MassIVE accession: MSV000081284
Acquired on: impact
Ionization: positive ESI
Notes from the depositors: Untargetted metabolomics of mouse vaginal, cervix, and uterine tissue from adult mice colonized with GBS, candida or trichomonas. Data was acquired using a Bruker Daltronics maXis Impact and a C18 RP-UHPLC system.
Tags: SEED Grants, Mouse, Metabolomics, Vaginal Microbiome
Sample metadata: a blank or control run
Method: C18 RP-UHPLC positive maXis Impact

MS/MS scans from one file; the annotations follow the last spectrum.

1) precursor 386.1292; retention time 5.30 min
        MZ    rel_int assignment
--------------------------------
  108.0466        476
  125.0569        659
  133.0760        347  C8H9N2+
  153.0735        454
  156.0120       1051 C6H6NO2S+
  202.0974        370 C11H12N3O+ (C7H8N2O2S lost)
  214.0833        432
  215.0922       1345 C11H11N4O+ (C7H9NO2S lost)
  229.1086      10000 C12H13N4O+ (C6H7NO2S lost)
  230.1152       4368 C12H14N4O+•
  231.1225       4670 C12H15N4O+ (C6H5NO2S lost)
  232.1267        561
  245.1019        574
  293.0668       1024 C15H9N4O3+ (C3H11NS lost)
  320.1502        414
  386.1270       6187 precursor
2) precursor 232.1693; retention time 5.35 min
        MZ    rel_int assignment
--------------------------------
   86.0588        798 C4H8NO+ (C11H14 lost)
   91.0538       1323 C7H7+ (C8H15NO lost)
   98.0596       1865 C5H8NO+ (C10H14 lost)
  117.0687        532 C9H9+ (C6H13NO lost)
  119.0854      10000 C9H11+ (C6H11NO lost)
  120.0889        732
  126.0904       1479 C7H12NO+ (C8H10 lost)
  147.1171        307
  232.1682       3682 precursor
3) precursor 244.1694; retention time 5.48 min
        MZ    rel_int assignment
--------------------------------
   70.0671        593
   84.0427        544
   91.0535        765 C7H7+ (C9H15NO lost)
   98.0596       3198 C5H8NO+ (C11H14 lost)
  105.0705       1344 C8H9+ (C8H13NO lost)
  110.0594       1936 C6H8NO+ (C10H14 lost)
  117.0711       1440
  119.0865        869
  120.0801        682 C8H10N+ (C8H12O lost)
  129.0703        593 C10H9+ (C6H13NO lost)
  130.0772        834
  131.0851      10000 C10H11+ (C6H11NO lost)
  132.0897        593
  133.0660        668
  133.0999        606
  138.0912       5322 C8H12NO+ (C8H10 lost)
  139.0953        992
  142.0758        930
  143.0847        565 C11H11+ (C5H11NO lost)
  159.1177       4307
  160.0291        861
  160.1216        551
  200.9455        524
  244.1690       5933 precursor
4) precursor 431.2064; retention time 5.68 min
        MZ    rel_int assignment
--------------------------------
  105.0697        561    C8H9+
  119.0858       1088   C9H11+
  129.0562        309
  133.0646      10000   C9H9O+
  134.0681       1326
  135.0801       1095  C9H11O+
5) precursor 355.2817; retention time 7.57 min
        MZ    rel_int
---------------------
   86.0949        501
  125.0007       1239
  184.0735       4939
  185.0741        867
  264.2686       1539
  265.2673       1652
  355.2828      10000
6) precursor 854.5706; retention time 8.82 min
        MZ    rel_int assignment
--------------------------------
   86.0977        628
  146.9808       2334 C2H5NaO4P+
  184.0728      10000
  185.0753        378
  207.9975        592 C3H8NNaO6P+
  649.5265        605
  667.5259        383
  671.5012       2482
  672.5075       1552
  673.5162        592
  795.4949       2539 C45H73NaO8P+ (C3H9N lost)
  796.4926       1215 C44H72NNaO8P+ (C4H10 lost)
  797.5183        475
  798.4983        351
  851.6033        308
  852.6118        407
  854.5681       2888 precursor
7) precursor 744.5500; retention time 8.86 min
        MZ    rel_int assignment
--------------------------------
  164.0105        311
  184.0727      10000 C5H15NO4P+
  185.0762        515
  601.5175       2747 C39H69O4+ (C2H10NO4P lost)
  602.5237       1149
  603.5279        369
  703.4672        712
  744.5477        489 precursor
8) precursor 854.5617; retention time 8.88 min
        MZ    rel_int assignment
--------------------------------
   86.0970       1099  C5H12N+
  124.9997        300
  146.9815       1749 C2H5NaO4P+
  184.0735      10000
  185.0781        567
  207.9986        565 C3H8NNaO6P+
  649.5164        775
  667.5192        396
  671.5027       3154
  672.5023       1608
  673.5170        837
  795.4959       2087 C45H73NaO8P+ (C3H9N lost)
  796.5001       1487 C45H74NaO8P+•
  797.5059        577
  852.6121        528
  854.5650       3840 precursor
9) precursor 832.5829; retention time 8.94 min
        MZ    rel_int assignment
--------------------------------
  146.9812       1516
  184.0729      10000 C5H15NO4P+
  185.0759        504
  625.5193        314
  645.4846        521 C36H70O7P+ (C12H13NO lost)
  646.4913        756
  647.4990        843
  649.5205        511
  770.4826        533
  771.4924        659
  772.5027        337
  773.5091        345
  829.5581        807
  830.5634       1110
  832.5840       1385 precursor
10) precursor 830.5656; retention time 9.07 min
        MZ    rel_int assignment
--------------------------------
   86.0969        737  C5H12N+
  146.9812       5894 C2H5NaO4P+
  147.9850        350
  164.9926        440 C2H7NaO5P+
  184.0731      10000
  185.0761        602
  305.9818        352
  339.2903        402 C21H39O3+
  623.5018        432
  625.5214       1220
  626.5208        524 C35H74NNaO4P+
  627.5316        531
  645.4874       1759
  646.4883        955
  647.5015       5806
  648.5070       2615
  649.5129       2551
  650.5144        612
  769.4763       1459
  770.4814        682
  771.4946       4229 C43H73NaO8P+ (C3H9N lost)
  772.4986       2534 C43H74NaO8P+•
  773.5063       1973 C43H75NaO8P+ (C3H7N lost)
  774.5146        798
  827.5911        379
  828.5573       2047
  830.5688       6587 precursor
11) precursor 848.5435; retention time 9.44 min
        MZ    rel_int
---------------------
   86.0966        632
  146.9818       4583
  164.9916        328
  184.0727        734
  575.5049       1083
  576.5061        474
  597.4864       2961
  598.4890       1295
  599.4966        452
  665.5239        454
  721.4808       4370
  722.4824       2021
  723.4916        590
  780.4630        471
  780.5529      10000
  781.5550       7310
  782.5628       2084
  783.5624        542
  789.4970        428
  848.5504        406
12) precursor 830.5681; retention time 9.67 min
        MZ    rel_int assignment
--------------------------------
   86.0972       1965  C5H12N+
  146.9812       8047 C2H5NaO4P+
  184.0726      10000
  185.0783        493
  207.9985        458 C3H8NNaO6P+
  341.3043        536 C21H41O3+
  469.2813        327
  489.2378        426 C25H39NaO6P+
  625.5200       1164 C41H69O4+
  626.5276        625
  627.5354       1608 C41H71O4+
  628.5286        383
  645.4815        323
  647.4395        337
  647.5020       6826
  648.5035       3186
  649.5126       5020
  650.5184       2313
  651.5327        433
  721.4750        302
  745.4798        422
  747.4787        433
  762.4946        323
  769.4777        348
  771.4938       4351 C43H73NaO8P+ (C3H9N lost)
  772.4980       3406 C43H74NaO8P+•
  773.4120        344
  773.5114       4893
  774.5121       2242
  775.5063        440
  780.5436        522
  782.5571        355
  806.5735        451
  828.5461        337
  830.5667       8892 precursor
13) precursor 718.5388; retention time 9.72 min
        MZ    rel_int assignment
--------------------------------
   83.0863        319
   95.0862        944   C7H11+
  184.0722       2876 C5H15NO4P+
  239.2385        874
  265.2534        368
  266.2564        354
  282.2777        357
  308.3041        340
  313.2753        562
  339.2876        534 C21H39O3+
  577.4362        732
  577.5193      10000 C37H69O4+ (C2H8NO4P lost)
  578.5252       5371 C33H73NO4P+ (C6H4O4 lost)
  579.5237        756

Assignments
1 (386.1292): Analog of Sulfapyrazole (Cc1cc(NS(=O)(=O)c2ccc(N)cc2)n(-c2ccccc2)n1); mass difference +57.0215, +C2H3NO. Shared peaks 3, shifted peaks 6. Likely C18H19N5O3S, observed as [M+H]+. The formula is firmer than the structure.
2 (232.1693): Likely formula C15H21NO ([M+H]+, ion C15H22NO+). Likely class: Benzene and substituted derivatives.
3 (244.1694): The ion is C16H22NO+.
4 (431.2064): Likely formula C24H30O7 ([M+H]+, ion C24H31O7+). Likely class: Benzene and substituted derivatives.
5 (355.2817): Unknown.
6 (854.5706): The ion is C48H82NNaO8P+. Likely class: Glycerophospholipids.
7 (744.5500): The ion is C41H79NO8P+. Likely class: Glycerophospholipids.
8 (854.5617): The ion is C48H82NNaO8P+. Likely class: Glycerophospholipids.
9 (832.5829): Likely formula C48H82NO8P ([M+H]+, ion C48H83NO8P+). Likely class: Glycerophospholipids.
10 (830.5656): The ion is C46H82NNaO8P+. Likely class: Glycerophospholipids.
11 (848.5435): No confident match or formula.
12 (830.5681): The ion is C46H82NNaO8P+. Likely class: Glycerophospholipids.
13 (718.5388): The ion is C39H77NO8P+. Likely class: Glycerophospholipids.
